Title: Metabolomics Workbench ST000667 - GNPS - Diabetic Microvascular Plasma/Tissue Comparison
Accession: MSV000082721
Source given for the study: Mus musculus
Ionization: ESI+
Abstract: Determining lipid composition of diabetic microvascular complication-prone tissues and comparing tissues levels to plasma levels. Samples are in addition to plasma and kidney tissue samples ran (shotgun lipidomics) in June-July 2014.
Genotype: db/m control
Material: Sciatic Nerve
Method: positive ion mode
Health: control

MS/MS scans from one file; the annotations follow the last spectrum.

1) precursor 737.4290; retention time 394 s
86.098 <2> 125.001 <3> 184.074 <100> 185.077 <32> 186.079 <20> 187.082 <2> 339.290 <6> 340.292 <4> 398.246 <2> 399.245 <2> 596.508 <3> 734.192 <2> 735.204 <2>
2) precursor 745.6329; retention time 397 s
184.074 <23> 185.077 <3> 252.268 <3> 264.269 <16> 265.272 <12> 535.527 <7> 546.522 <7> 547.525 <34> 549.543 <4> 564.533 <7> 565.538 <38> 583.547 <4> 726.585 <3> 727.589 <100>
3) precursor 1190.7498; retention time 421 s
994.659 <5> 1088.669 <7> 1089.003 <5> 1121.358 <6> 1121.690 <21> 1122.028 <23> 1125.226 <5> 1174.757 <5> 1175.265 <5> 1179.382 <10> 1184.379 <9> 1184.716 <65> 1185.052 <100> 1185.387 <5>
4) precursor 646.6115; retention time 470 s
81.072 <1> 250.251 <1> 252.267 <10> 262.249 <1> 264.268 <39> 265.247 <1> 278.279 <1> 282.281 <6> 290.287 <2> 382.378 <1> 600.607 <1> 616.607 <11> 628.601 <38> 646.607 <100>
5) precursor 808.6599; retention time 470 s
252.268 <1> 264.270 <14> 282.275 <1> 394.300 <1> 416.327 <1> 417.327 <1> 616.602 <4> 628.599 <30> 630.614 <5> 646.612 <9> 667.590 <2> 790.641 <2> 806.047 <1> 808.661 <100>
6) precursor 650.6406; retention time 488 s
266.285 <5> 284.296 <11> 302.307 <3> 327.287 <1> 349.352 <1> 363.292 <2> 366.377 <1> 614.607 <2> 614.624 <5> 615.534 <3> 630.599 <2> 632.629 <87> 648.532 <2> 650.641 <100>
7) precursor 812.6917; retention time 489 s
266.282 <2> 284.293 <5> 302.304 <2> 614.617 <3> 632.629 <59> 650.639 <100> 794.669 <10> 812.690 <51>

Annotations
1 (737.4290): Not annotated.
2 (745.6329): Not annotated.
3 (1190.7498): Not annotated.
4 (646.6115): Head-group and chain ions give ceramide: Cer 18:1;O2/24:2, C42H79NO3, [M+H]+.
Annotated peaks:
264.268 = C18H34N+
282.281 = C18H36NO+
616.607 = C41H78NO2+ loss of CH2O
628.601 = C42H78NO2+ loss of H2O
5 (808.6599): [M+H]+ of HexCer 18:1;O2/24:2, C48H89NO8 (rule-based lipid annotation).
Annotated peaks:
252.268 = C17H34N+
264.270 = C18H34N+
616.602 = C41H78NO2+
630.614 = C46H78+•
646.612 = C42H80NO3+
667.590 = C41H79O6+
808.661 = C48H90NO8+ (precursor)
6 (650.6406): C42H83NO3, seen as [M+H]+: Cer 42:1;O2. Sum composition; the individual chains are not resolved. Possibly an in-source product of 7.
Annotated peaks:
266.285 = C18H36N+
284.296 = C18H38NO+
302.307 = C18H40NO2+
614.624 = C42H80NO+ loss of 2 H2O
650.641 = C42H84NO3+ (precursor)
7 (812.6917): Level 3: C48H93NO8 | [M+H]+ | HexCer 42:1;O2 or isomer.
Annotated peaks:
284.293 = C18H38NO+
302.304 = C18H40NO2+
632.629 = C46H80+•
650.639 = C46H82O+•
812.690 = C48H94NO8+ (precursor)
